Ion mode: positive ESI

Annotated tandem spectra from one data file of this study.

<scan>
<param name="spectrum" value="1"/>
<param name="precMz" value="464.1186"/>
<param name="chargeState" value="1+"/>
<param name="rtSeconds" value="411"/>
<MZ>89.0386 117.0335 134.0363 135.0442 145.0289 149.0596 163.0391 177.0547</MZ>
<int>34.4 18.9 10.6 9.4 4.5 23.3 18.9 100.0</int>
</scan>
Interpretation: The ion is C21H22NO11+. Confidence 0.91.
Fragment ions: 89.0386 C7H5+ | 117.0335 C8H5O+ | 134.0363 C8H6O2+• | 135.0442 C8H7O2+ | 145.0289 C9H5O2+ | 149.0596 C9H9O2+ | 163.0391 C9H7O3+ | 177.0547 C10H9O3+

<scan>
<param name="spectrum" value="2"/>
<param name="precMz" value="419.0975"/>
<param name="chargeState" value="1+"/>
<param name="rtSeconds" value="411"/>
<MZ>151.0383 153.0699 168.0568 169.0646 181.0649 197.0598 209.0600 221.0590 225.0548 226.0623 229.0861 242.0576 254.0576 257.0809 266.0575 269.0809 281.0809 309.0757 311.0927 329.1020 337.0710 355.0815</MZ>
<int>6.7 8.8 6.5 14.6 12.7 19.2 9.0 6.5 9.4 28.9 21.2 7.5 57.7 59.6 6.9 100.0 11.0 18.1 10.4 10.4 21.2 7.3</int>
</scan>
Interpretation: The ion is C20H19O10+. Confidence 0.96.
Fragment ions: 151.0383 C8H7O3+ | 153.0699 C12H9+ | 169.0646 C12H9O+ | 181.0649 C13H9O+ | 197.0598 C13H9O2+ | 209.0600 C14H9O2+ | 221.0590 C15H9O2+ (C5H10O8 lost) | 225.0548 C14H9O3+ (C6H10O7 lost) | 226.0623 C14H10O3+• | 229.0861 C14H13O3+ (C6H6O7 lost) | 254.0576 C15H10O4+• | 257.0809 C15H13O4+ (C5H6O6 lost) | 269.0809 C16H13O4+ (C4H6O6 lost) | 281.0809 C17H13O4+ (C3H6O6 lost) | 309.0757 C18H13O5+ (C2H6O5 lost) | 329.1020 C18H17O6+ (C2H2O4 lost) | 337.0710 C19H13O6+ (CH6O4 lost) | 355.0815 C19H15O7+ (CH2O2 + H2O lost)

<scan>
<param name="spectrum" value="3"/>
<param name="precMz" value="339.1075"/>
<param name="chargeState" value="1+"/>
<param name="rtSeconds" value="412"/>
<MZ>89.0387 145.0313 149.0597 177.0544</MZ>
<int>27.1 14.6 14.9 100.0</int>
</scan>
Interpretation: The ion is C16H19O8+. Likely class: Cinnamic acids and derivatives. Confidence 0.98.
Chance of each structure for C16H20O9 [M+H-H2O]+: Feruloyl Hexoside, COc1cc(C=CC(=O)OC2OC(CO)C(O)C(O)C2O)ccc1O: 0.07 | HY-N2723, COc1cc(C=CC(=O)OCC2OC(O)C(O)C(O)C2O)ccc1O: 0.05 | something else: 0.88
Fragment ions: 89.0387 C7H5+ | 149.0597 C9H9O2+ (C7H10O6 lost) | 177.0544 C10H9O3+ (C6H10O5 lost)
